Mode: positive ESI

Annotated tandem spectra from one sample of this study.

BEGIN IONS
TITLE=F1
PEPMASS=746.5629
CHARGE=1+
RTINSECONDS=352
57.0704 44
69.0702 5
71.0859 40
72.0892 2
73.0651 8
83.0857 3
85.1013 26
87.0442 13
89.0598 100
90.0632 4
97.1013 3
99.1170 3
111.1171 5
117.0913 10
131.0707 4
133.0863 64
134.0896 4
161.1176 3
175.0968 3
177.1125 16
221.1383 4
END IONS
Likely formula C37H76O13 ([M+NH4]+, ion C37H80NO13+). Likely class: Organooxygen compounds. Estimated probability 0.98.
Chance of each structure for C37H76O13 [M+NH4]+: CCCCCCCCCCCCCOCCOCCOCCOCCOCCOCCOCCOCCOCCOCCOCCOCCO: 30% | CC(C)CCCCCCCCCCOCCOCCOCCOCCOCCOCCOCCOCCOCCOCCOCCOCCO: 6% | something else: 64%
Peak assignments: 57.0704 C4H9+ | 69.0702 C5H9+ | 71.0859 C5H11+ | 73.0651 C4H9O+ | 85.1013 C6H13+ | 87.0442 C4H7O2+ | 89.0598 C4H9O2+ | 111.1171 C8H15+ | 117.0913 C6H13O2+ | 131.0707 C6H11O3+ | 133.0863 C6H13O3+ | 177.1125 C8H17O4+

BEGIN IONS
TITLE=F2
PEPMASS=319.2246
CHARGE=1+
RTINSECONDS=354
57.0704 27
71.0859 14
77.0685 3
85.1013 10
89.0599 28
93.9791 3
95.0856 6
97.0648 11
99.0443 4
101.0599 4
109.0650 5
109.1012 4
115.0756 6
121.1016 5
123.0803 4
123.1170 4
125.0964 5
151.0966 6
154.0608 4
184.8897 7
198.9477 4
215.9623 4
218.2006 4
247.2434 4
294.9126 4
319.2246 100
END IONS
Ion formula C18H32NaO3+; adduct and structure open. Another ion of the same compound would help confirm this. Estimated probability 0.97.
Peak assignments: 57.0704 C4H9+ | 71.0859 C5H11+ | 85.1013 C6H13+ | 95.0856 C7H11+ | 97.0648 C6H9O+ | 99.0443 C5H7O2+ | 101.0599 C5H9O2+ | 109.0650 C7H9O+ | 109.1012 C8H13+ | 115.0756 C6H11O2+ | 121.1016 C9H13+ | 123.0803 C8H11O+ | 123.1170 C9H15+ | 125.0964 C8H13O+ | 319.2246 C18H32NaO3+ (precursor)

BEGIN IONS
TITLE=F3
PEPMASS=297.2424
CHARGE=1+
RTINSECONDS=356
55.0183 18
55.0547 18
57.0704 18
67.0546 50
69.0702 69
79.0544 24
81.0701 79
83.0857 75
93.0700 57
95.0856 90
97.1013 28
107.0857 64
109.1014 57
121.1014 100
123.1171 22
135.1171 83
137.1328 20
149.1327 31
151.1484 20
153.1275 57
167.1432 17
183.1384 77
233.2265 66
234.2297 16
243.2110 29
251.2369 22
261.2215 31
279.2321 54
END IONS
Ion formula C18H33O3+; adduct and structure open. Estimated probability 1.00.
Peak assignments: 55.0183 C3H3O+ | 55.0547 C4H7+ | 57.0704 C4H9+ | 67.0546 C5H7+ | 69.0702 C5H9+ | 79.0544 C6H7+ | 81.0701 C6H9+ | 83.0857 C6H11+ | 93.0700 C7H9+ | 95.0856 C7H11+ | 97.1013 C7H13+ | 107.0857 C8H11+ | 109.1014 C8H13+ | 121.1014 C9H13+ | 123.1171 C9H15+ | 135.1171 C10H15+ | 137.1328 C10H17+ | 149.1327 C11H17+ | 151.1484 C11H19+ | 153.1275 C10H17O+ | 167.1432 C11H19O+ | 183.1384 C11H19O2+ | 233.2265 C17H29+ | 243.2110 C18H27+ | 251.2369 C17H31O+ | 261.2215 C18H29O+ | 279.2321 C18H31O2+

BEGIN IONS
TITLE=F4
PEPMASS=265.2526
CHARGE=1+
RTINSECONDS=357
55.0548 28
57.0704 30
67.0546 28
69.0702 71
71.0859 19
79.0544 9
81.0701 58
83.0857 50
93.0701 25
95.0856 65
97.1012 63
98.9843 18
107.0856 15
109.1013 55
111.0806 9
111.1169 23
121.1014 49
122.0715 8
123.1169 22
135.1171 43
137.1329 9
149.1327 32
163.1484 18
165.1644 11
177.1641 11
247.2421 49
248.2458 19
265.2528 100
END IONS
Ion formula C18H33O+; adduct and structure open. Likely class: Fatty Acyls. Estimated probability 1.00.
Peak assignments: 55.0548 C4H7+ | 57.0704 C4H9+ | 67.0546 C5H7+ | 69.0702 C5H9+ | 71.0859 C5H11+ | 79.0544 C6H7+ | 81.0701 C6H9+ | 83.0857 C6H11+ | 93.0701 C7H9+ | 95.0856 C7H11+ | 97.1012 C7H13+ | 107.0856 C8H11+ | 109.1013 C8H13+ | 111.0806 C7H11O+ | 111.1169 C8H15+ | 121.1014 C9H13+ | 123.1169 C9H15+ | 135.1171 C10H15+ | 137.1329 C10H17+ | 149.1327 C11H17+ | 163.1484 C12H19+ | 165.1644 C12H21+ | 177.1641 C13H21+ | 247.2421 C18H31+ | 265.2528 C18H33O+ (precursor)

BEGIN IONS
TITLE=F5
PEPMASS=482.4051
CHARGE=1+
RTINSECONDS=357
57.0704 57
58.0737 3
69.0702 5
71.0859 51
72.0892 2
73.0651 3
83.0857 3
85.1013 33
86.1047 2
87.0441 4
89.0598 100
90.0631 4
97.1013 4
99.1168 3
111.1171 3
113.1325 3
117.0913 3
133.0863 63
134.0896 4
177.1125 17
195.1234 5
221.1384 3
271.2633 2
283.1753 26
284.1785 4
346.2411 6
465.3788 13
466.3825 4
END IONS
Likely formula C25H52O7 ([M+NH4]+, ion C25H56NO7+). Likely class: Organooxygen compounds. Estimated probability 1.00.
Chance of each structure for C25H52O7 [M+NH4]+: CCCCCCCCCCCCCOCCOCCOCCOCCOCCOCCO: 30% | CC(C)CCCCCCCCCCOCCOCCOCCOCCOCCOCCO: 11% | something else: 59%
Peak assignments: 57.0704 C4H9+ | 69.0702 C5H9+ | 71.0859 C5H11+ | 85.1013 C6H13+ | 195.1234 C8H19O5+ | 283.1753 C12H27O7+ | 465.3788 C25H53O7+

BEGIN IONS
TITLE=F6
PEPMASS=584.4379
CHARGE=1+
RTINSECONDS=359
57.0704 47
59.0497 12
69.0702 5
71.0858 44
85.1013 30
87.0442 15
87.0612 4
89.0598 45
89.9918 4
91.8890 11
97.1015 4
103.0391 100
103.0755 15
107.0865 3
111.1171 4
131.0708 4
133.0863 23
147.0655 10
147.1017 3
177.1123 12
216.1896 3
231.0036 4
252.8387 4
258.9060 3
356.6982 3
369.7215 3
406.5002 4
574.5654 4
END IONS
Likely formula C29H58O10 ([M+NH4]+, ion C29H62NO10+). Likely class: Carboxylic acids and derivatives. Estimated probability 0.97.
Chance of each structure for C29H58O10 [M+NH4]+: CCCCCCCCCCCCCOCCOCCOCCOCCOCCOCCOCCOCC(=O)O: 50% | something else: 50%
Peak assignments: 57.0704 C4H9+ | 59.0497 C3H7O+ | 69.0702 C5H9+ | 71.0858 C5H11+ | 85.1013 C6H13+ | 87.0442 C4H7O2+ | 89.0598 C4H9O2+ | 97.1015 C7H13+ | 103.0391 C4H7O3+ | 103.0755 C5H11O2+ | 133.0863 C6H13O3+ | 147.0655 C6H11O4+ | 177.1123 C8H17O4+

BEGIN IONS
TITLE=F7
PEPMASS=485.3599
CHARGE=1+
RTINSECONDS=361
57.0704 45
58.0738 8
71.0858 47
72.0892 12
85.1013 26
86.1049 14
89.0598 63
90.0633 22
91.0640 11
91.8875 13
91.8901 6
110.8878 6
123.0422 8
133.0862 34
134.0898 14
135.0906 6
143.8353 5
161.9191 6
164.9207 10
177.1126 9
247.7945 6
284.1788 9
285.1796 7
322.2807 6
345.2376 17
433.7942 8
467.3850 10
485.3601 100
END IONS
Likely formula C29H50O4 ([M+Na]+, ion C29H50NaO4+). Another ion of the same compound would help confirm this. Estimated probability 0.90.
Peak assignments: 57.0704 C4H9+ | 71.0858 C5H11+ | 85.1013 C6H13+ | 123.0422 C5H8NaO2+ | 485.3601 C29H50NaO4+ (precursor)

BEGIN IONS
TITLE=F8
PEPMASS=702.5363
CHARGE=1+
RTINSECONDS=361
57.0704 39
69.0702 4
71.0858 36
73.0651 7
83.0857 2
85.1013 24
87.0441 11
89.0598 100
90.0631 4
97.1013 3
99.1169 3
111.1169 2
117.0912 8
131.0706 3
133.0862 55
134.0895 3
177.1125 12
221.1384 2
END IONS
Likely formula C35H72O12 ([M+NH4]+, ion C35H76NO12+). Likely class: Organooxygen compounds. Estimated probability 0.96.
Chance of each structure for C35H72O12 [M+NH4]+: CCCCCCCCCCCCCOCCOCCOCCOCCOCCOCCOCCOCCOCCOCCOCCO: 30% | CC(C)CCCCCCCCCCOCCOCCOCCOCCOCCOCCOCCOCCOCCOCCOCCO: 8% | something else: 62%
Peak assignments: 57.0704 C4H9+ | 71.0858 C5H11+ | 73.0651 C4H9O+ | 85.1013 C6H13+ | 87.0441 C4H7O2+ | 89.0598 C4H9O2+ | 117.0912 C6H13O2+ | 133.0862 C6H13O3+ | 177.1125 C8H17O4+

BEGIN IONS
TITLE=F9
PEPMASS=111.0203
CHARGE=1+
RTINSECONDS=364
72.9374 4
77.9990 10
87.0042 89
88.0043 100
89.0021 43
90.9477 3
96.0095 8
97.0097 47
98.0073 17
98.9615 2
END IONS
No annotation.

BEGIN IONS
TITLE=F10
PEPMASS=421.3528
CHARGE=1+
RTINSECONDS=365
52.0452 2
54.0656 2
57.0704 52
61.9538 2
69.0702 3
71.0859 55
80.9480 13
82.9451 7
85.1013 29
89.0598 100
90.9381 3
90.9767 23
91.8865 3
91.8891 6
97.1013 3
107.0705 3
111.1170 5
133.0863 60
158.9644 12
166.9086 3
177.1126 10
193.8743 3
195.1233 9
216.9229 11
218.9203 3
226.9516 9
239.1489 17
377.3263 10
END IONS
Likely formula C23H48O6 ([M+H]+, ion C23H49O6+). Likely class: Organooxygen compounds. Estimated probability 0.97.
Chance of each structure for C23H48O6 [M+H]+: 2-[2-[2-[2-(2-tridecoxyethoxy)ethoxy]ethoxy]ethoxy]ethanol, CCCCCCCCCCCCCOCCOCCOCCOCCOCCO: 48% | something else: 52%
Peak assignments: 57.0704 C4H9+ | 71.0859 C5H11+ | 85.1013 C6H13+ | 111.1170 C8H15+ | 195.1233 C8H19O5+ | 239.1489 C10H23O6+ | 377.3263 C21H45O5+

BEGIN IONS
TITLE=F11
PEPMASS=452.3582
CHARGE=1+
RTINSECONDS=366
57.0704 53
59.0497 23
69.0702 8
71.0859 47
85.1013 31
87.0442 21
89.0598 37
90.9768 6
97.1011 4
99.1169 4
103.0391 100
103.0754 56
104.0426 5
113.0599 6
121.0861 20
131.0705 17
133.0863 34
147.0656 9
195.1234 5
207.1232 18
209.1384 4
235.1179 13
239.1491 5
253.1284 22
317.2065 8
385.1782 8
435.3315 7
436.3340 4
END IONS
Likely formula C23H46O7 ([M+NH4]+, ion C23H50NO7+). Likely class: Carboxylic acids and derivatives. Estimated probability 0.98.
Chance of each structure for C23H46O7 [M+NH4]+: CCCCCCCCCCCCCOCCOCCOCCOCCOCC(=O)O: 30% | CCCCCCCCCCCCCOC(=O)COCCOCCOCCOCCO: 18% | something else: 52%
Peak assignments: 57.0704 C4H9+ | 59.0497 C3H7O+ | 69.0702 C5H9+ | 71.0859 C5H11+ | 85.1013 C6H13+ | 87.0442 C4H7O2+ | 89.0598 C4H9O2+ | 99.1169 C7H15+ | 103.0391 C4H7O3+ | 103.0754 C5H11O2+ | 113.0599 C6H9O2+ | 121.0861 C5H13O3+ | 131.0705 C6H11O3+ | 133.0863 C6H13O3+ | 147.0656 C6H11O4+ | 195.1234 C8H19O5+ | 207.1232 C9H19O5+ | 209.1384 C9H21O5+ | 235.1179 C10H19O6+ | 239.1491 C10H23O6+ | 253.1284 C10H21O7+ | 435.3315 C23H47O7+

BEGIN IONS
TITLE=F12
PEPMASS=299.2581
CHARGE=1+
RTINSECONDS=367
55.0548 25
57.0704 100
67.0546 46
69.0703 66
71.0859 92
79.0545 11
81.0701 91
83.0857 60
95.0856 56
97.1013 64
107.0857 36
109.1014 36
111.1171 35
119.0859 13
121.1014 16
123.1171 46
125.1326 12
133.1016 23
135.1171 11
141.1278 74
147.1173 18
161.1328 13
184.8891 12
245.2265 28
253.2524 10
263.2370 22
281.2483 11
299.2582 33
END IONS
Ion formula C18H35O3+; adduct and structure open. Estimated probability 1.00.
Peak assignments: 55.0548 C4H7+ | 57.0704 C4H9+ | 67.0546 C5H7+ | 69.0703 C5H9+ | 71.0859 C5H11+ | 79.0545 C6H7+ | 81.0701 C6H9+ | 83.0857 C6H11+ | 95.0856 C7H11+ | 97.1013 C7H13+ | 107.0857 C8H11+ | 109.1014 C8H13+ | 111.1171 C8H15+ | 119.0859 C9H11+ | 121.1014 C9H13+ | 123.1171 C9H15+ | 125.1326 C9H17+ | 133.1016 C10H13+ | 135.1171 C10H15+ | 141.1278 C9H17O+ | 147.1173 C11H15+ | 161.1328 C12H17+ | 245.2265 C18H29+ | 253.2524 C17H33O+ | 263.2370 C18H31O+ | 281.2483 C18H33O2+ | 299.2582 C18H35O3+ (precursor)

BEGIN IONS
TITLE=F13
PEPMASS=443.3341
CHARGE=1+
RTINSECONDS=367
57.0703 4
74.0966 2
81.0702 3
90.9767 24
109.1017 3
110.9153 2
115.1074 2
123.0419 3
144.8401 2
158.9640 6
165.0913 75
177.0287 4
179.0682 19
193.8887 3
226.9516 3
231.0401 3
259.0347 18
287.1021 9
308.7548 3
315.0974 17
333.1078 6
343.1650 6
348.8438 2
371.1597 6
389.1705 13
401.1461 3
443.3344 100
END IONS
Likely formula C23H48O6 ([M+Na]+, ion C23H48NaO6+). Likely class: Organooxygen compounds. Another ion of the same compound would help confirm this. Estimated probability 0.91.
Peak assignments: 57.0703 C4H9+ | 165.0913 C10H13O2+ | 443.3344 C23H48NaO6+ (precursor)

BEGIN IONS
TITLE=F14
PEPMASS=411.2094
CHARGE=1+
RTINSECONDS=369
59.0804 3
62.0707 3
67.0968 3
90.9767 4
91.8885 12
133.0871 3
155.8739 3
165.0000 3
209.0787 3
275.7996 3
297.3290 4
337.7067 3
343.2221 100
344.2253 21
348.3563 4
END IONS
Not annotated.

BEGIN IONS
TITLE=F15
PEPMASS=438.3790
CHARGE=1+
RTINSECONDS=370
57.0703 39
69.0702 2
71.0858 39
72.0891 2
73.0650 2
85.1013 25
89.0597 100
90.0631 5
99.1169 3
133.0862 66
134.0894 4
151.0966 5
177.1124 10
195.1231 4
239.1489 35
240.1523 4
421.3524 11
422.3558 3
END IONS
Likely formula C23H48O6 ([M+NH4]+, ion C23H52NO6+). Likely class: Organooxygen compounds. Estimated probability 0.99.
Chance of each structure for C23H48O6 [M+NH4]+: 2-[2-[2-[2-(2-tridecoxyethoxy)ethoxy]ethoxy]ethoxy]ethanol, CCCCCCCCCCCCCOCCOCCOCCOCCOCCO: 30% | something else: 70%
Peak assignments: 57.0703 C4H9+ | 71.0858 C5H11+ | 85.1013 C6H13+ | 151.0966 C6H15O4+ | 239.1489 C10H23O6+ | 421.3524 C23H49O6+

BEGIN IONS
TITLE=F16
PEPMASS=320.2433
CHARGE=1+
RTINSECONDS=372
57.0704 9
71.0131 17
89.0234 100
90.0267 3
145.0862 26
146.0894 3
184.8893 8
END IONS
Ion formula C16H34NO5+; adduct and structure open. Estimated probability 0.99.
Peak assignments: 57.0704 C4H9+ | 71.0131 C3H3O2+ | 89.0234 C3H5O3+ | 145.0862 C7H13O3+

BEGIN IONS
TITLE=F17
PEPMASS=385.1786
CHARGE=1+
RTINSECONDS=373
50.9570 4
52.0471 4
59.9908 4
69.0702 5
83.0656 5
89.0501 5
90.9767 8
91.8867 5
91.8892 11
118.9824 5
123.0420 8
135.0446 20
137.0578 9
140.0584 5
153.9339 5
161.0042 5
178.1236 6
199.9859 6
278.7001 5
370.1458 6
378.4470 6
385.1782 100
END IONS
No annotation.

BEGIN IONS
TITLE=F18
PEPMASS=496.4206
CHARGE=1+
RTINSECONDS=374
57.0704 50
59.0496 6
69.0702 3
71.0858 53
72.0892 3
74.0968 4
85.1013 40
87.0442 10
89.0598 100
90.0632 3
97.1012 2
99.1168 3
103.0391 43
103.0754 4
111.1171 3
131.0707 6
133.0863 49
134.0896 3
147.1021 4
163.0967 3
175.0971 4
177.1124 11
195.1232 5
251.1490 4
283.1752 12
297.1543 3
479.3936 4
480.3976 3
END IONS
Likely formula C26H54O7 ([M+NH4]+, ion C26H58NO7+). Likely class: Organooxygen compounds. Estimated probability 0.99.
Chance of each structure for C26H54O7 [M+NH4]+: 3,6,9,12,15,18-Hexaoxadotriacontan-1-ol, CCCCCCCCCCCCCCOCCOCCOCCOCCOCCOCCO: 48% | something else: 52%
Peak assignments: 57.0704 C4H9+ | 59.0496 C3H7O+ | 71.0858 C5H11+ | 85.1013 C6H13+ | 87.0442 C4H7O2+ | 103.0391 C4H7O3+ | 131.0707 C6H11O3+ | 147.1021 C7H15O3+ | 175.0971 C8H15O4+ | 195.1232 C8H19O5+ | 283.1752 C12H27O7+

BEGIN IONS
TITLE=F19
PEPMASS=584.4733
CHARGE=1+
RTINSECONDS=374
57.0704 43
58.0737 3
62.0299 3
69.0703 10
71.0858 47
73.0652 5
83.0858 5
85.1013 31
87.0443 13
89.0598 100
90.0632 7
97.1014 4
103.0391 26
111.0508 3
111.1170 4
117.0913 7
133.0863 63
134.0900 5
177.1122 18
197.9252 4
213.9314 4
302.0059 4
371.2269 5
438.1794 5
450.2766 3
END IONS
Likely formula C30H62O9 ([M+NH4]+, ion C30H66NO9+). Likely class: Organooxygen compounds. Estimated probability 0.98.
Chance of each structure for C30H62O9 [M+NH4]+: CCCCCCCCCCCCCCOCCOCCOCCOCCOCCOCCOCCOCCO: 50% | something else: 50%
Peak assignments: 57.0704 C4H9+ | 69.0703 C5H9+ | 71.0858 C5H11+ | 73.0652 C4H9O+ | 83.0858 C6H11+ | 85.1013 C6H13+ | 87.0443 C4H7O2+ | 89.0598 C4H9O2+ | 103.0391 C4H7O3+ | 117.0913 C6H13O2+ | 133.0863 C6H13O3+ | 177.1122 C8H17O4+ | 371.2269 C16H35O9+

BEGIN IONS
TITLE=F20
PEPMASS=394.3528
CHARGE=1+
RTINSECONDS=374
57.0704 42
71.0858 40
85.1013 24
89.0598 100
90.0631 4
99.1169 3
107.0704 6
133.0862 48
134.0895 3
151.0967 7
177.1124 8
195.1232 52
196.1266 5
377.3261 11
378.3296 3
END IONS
Likely formula C21H44O5 ([M+NH4]+, ion C21H48NO5+). Likely class: Organooxygen compounds. Estimated probability 0.99.
Chance of each structure for C21H44O5 [M+NH4]+: 2-[2-[2-(2-tridecoxyethoxy)ethoxy]ethoxy]ethanol, CCCCCCCCCCCCCOCCOCCOCCOCCO: 30% | 2-[2-[2-[2-(11-methyldodecoxy)ethoxy]ethoxy]ethoxy]ethanol, CC(C)CCCCCCCCCCOCCOCCOCCOCCO: 5% | something else: 65%
Peak assignments: 57.0704 C4H9+ | 71.0858 C5H11+ | 85.1013 C6H13+ | 107.0704 C4H11O3+ | 151.0967 C6H15O4+ | 195.1232 C8H19O5+ | 377.3261 C21H45O5+

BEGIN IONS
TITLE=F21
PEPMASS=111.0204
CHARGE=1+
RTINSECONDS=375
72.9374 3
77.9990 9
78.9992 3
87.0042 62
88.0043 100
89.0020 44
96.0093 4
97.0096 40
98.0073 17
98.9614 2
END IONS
Unknown.

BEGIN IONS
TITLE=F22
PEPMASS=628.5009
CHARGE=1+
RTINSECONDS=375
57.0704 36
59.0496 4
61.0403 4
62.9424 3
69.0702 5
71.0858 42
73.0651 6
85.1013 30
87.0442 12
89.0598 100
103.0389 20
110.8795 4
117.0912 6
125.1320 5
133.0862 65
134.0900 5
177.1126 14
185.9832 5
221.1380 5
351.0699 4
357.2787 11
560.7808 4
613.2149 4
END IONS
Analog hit: Polidocanol | CCCCCCCCCCCCOCCOCCOCCOCCOCCOCCOCCOCCOCCO | [M+NH4]+ | delta +28.0313 | +C2H4. Formula C32H66O10, [M+NH4]+. Likely change: C2H4 more (chain two carbons longer, or two methyls). The link is tentative.
Peak assignments: 57.0704 C4H9+ | 69.0702 C5H9+ | 71.0858 C5H11+ | 73.0651 C4H9O+ | 85.1013 C6H13+ | 87.0442 C4H7O2+ | 89.0598 C4H9O2+ | 117.0912 C6H13O2+ | 125.1320 C9H17+ | 133.0862 C6H13O3+ | 177.1126 C8H17O4+ | 221.1380 C10H21O5+
